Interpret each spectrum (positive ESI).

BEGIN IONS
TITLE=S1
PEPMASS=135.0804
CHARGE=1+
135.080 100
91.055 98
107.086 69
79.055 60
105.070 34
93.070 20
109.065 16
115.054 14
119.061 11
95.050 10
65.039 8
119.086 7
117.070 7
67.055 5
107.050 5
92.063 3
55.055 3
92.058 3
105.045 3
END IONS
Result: Peaks explained: 107.086 C8H11+, 105.070 C8H9+, 91.055 C7H7+, 79.055 C6H7+. Composition C9H11O+; not identified further. Confidence 1.00. CE 27.5.

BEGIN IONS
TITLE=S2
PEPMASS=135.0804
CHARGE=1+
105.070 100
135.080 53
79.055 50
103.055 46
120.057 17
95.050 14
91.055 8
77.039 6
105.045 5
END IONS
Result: Assigned ions: 105.070 C8H9+, 103.055 C8H7+, 95.050 C6H7O+, 91.055 C7H7+, 79.055 C6H7+, 77.039 C6H5+. Composition C9H11O+; not identified further. Confidence 1.00. CE 27.5.

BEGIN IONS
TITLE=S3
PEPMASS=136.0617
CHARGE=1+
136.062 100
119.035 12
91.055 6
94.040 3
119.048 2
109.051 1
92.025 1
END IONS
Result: Composition C5H6N5+; not identified further. Class: Imidazopyrimidines. Confidence 1.00. CE 27.5.

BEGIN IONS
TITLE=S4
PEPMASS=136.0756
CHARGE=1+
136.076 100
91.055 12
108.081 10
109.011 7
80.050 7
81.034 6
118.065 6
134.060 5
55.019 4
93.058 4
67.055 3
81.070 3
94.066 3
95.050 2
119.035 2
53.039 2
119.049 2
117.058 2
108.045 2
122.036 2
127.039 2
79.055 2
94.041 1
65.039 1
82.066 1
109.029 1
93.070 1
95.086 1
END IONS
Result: Composition C8H10NO+; not identified further. Confidence 0.98. CE 27.5.

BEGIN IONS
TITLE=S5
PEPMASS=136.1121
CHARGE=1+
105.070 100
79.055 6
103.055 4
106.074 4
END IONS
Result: Fragments: 105.070 C8H9+, 79.055 C6H7+. Composition C9H14N+; not identified further. Confidence 1.00. CE 27.5.

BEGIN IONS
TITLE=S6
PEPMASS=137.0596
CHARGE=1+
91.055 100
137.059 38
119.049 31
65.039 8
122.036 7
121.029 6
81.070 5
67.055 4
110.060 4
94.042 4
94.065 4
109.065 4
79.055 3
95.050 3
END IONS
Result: Peaks explained: 121.029 C7H5O2+, 119.049 C8H7O+, 91.055 C7H7+, 81.070 C6H9+, 67.055 C5H7+, 65.039 C5H5+. Ion C8H9O2+, likely [M+H]+ of C8H8O2; structure open. Confidence 0.79. CE 27.5.
Possible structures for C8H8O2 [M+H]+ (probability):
  3,4-Dihydroxystyrene, C=Cc1ccc(O)c(O)c1, p=0.16
  2-hydroxy-3-methylcyclohepta-2,4,6-trien-1-one, Cc1ccccc(=O)c1O, p=0.04
  2'-Hydroxyacetophenone, CC(=O)c1ccccc1O, p=0.03
  Phenylacetic acid, O=C(O)Cc1ccccc1, p=0.03
  other, p=0.74

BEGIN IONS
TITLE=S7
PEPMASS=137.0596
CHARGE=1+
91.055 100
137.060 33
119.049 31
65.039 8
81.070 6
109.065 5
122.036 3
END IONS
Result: Fragment formulas: 119.049 C8H7O+, 91.055 C7H7+. Ion C8H9O2+, likely [M+H]+ of C8H8O2; structure open. Confidence 0.81. CE 27.5.
Possible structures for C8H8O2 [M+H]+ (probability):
  3,4-Dihydroxystyrene, C=Cc1ccc(O)c(O)c1, p=0.16
  2-hydroxy-3-methylcyclohepta-2,4,6-trien-1-one, Cc1ccccc(=O)c1O, p=0.04
  2'-Hydroxyacetophenone, CC(=O)c1ccccc1O, p=0.03
  Phenylacetic acid, O=C(O)Cc1ccccc1, p=0.03
  other, p=0.74

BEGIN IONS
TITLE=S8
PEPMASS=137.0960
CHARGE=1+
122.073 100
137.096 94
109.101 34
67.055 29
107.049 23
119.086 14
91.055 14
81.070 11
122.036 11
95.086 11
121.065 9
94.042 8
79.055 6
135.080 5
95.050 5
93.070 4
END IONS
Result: Assigned ions: 109.101 C8H13+, 107.049 C7H7O+, 67.055 C5H7+. Composition C9H13O+; not identified further. Confidence 1.00. CE 27.5.

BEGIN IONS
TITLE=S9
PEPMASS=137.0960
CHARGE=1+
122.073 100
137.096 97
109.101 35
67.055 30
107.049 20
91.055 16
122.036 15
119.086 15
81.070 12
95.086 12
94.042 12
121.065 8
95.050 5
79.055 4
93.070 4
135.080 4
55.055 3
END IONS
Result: Assigned ions: 109.101 C8H13+, 107.049 C7H7O+, 67.055 C5H7+. Composition C9H13O+; not identified further. Confidence 1.00. CE 27.5.

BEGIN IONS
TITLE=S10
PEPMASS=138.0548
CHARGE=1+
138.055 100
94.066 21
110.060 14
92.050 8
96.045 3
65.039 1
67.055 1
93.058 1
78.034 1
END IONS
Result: Fragment formulas: 110.060 C6H8NO+, 96.045 C5H6NO+, 94.066 C6H8N+, 92.050 C6H6N+. Composition C7H8NO2+; not identified further. Class: Pyridines and derivatives. Confidence 1.00. CE 27.5.

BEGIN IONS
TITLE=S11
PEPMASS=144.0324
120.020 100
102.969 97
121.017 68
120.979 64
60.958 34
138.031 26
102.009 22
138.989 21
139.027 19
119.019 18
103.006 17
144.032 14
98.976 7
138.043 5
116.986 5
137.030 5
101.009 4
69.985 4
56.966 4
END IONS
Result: Unknown. CE 27.5.

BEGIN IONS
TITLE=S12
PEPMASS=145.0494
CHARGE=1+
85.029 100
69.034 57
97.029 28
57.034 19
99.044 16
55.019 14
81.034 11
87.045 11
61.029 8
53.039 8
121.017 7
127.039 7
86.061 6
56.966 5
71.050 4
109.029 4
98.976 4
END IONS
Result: Fragment formulas: 97.029 C5H5O2+, 85.029 C4H5O2+, 69.034 C4H5O+. Composition C6H9O4+; not identified further. Confidence 1.00. CE 27.5.

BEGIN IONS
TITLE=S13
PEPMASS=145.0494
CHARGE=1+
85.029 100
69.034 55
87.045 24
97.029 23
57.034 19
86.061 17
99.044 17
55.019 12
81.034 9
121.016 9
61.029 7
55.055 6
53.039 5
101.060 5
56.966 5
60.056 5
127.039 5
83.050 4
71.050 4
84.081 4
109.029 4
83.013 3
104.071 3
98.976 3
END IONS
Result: Fragment formulas: 97.029 C5H5O2+, 87.045 C4H7O2+, 85.029 C4H5O2+, 69.034 C4H5O+. Composition C6H9O4+; not identified further. Confidence 1.00. CE 27.5.

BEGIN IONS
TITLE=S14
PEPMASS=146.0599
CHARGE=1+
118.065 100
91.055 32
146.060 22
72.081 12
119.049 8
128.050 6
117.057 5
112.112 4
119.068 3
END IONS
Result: Fragment formulas: 128.050 C9H6N+, 119.049 C8H7O+, 118.065 C8H8N+, 91.055 C7H7+. Composition C9H8NO+; not identified further. Confidence 1.00. CE 27.5.

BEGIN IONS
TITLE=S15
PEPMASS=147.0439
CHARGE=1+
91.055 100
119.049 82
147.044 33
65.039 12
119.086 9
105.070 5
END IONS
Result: Fragments: 119.049 C8H7O+, 91.055 C7H7+, 65.039 C5H5+. Composition C9H7O2+; not identified further. Confidence 1.00. CE 27.5.

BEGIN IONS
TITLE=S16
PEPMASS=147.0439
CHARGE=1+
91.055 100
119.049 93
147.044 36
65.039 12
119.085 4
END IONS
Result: Peaks explained: 119.049 C8H7O+, 91.055 C7H7+. Composition C9H7O2+; not identified further. Confidence 1.00. CE 27.5.

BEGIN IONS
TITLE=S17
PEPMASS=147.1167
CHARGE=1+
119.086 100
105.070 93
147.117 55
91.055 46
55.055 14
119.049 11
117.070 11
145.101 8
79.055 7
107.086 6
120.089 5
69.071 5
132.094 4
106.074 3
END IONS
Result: Assigned ions: 119.086 C9H11+, 105.070 C8H9+, 91.055 C7H7+. Composition C11H15+; not identified further. Confidence 1.00. CE 27.5.

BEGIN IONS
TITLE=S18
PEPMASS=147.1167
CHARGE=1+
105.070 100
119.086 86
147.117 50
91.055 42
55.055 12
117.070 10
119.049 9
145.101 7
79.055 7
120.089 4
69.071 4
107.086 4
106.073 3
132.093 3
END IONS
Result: Main product ions: 119.086 C9H11+, 105.070 C8H9+, 91.055 C7H7+. Composition C11H15+; not identified further. Confidence 1.00. CE 27.5.

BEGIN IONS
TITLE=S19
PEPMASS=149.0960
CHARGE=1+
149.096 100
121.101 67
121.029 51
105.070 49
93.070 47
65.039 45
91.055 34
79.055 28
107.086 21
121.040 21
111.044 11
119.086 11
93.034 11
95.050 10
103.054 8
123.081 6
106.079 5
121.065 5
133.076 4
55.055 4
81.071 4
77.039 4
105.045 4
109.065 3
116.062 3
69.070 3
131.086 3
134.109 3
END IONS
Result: Fragments: 121.101 C9H13+, 105.070 C8H9+, 93.070 C7H9+. Composition C10H13O+; not identified further. Confidence 1.00. CE 27.5.
Possible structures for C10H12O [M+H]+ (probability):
  Mesitaldehyde, Cc1cc(C)c(C=O)c(C)c1, p=0.10
  Cuminaldehyde, CC(C)c1ccc(C=O)cc1, p=0.03
  2,4,5-trimethylbenzaldehyde, Cc1cc(C)c(C=O)cc1C, p=0.03
  other, p=0.84

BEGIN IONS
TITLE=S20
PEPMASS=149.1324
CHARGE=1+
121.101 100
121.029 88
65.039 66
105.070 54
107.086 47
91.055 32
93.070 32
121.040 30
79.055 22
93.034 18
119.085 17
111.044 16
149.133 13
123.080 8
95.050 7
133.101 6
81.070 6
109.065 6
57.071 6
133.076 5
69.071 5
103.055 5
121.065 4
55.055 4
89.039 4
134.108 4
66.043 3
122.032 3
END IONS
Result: Peaks explained: 121.101 C9H13+, 65.039 C5H5+. Composition C11H17+; not identified further. Confidence 1.00. CE 27.5.

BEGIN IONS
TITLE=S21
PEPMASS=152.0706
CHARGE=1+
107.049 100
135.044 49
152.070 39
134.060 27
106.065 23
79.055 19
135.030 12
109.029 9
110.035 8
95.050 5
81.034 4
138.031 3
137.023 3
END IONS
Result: The precursor loses H3N (ammonia) to 135.044, H2O (water) to 134.060. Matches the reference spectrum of Norepinephrine. Formula C8H11NO3, ion [M+H-H2O]+, structure C(O)(CN)c1ccc(O)c(O)c1. Belongs to Phenols. CE 27.5.

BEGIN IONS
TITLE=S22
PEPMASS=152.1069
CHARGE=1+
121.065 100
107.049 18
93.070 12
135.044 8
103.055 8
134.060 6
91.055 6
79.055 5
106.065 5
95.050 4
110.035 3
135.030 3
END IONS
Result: Losses: CH5N (methylamine) to 121.065. Characteristic ions: 91.055 benzyl/tropylium. Formula C9H13NO, ion [M+H]+. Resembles N-Methyltyramine (CNCCc1ccc(O)cc1) but not peak for peak; possibly an isomer. Compound class: Benzenoids > Benzene and substituted derivatives. CE 27.5.

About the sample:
Species named by the depositors: Aconitum carmichaelii
Instrument: Q Exactive
Project: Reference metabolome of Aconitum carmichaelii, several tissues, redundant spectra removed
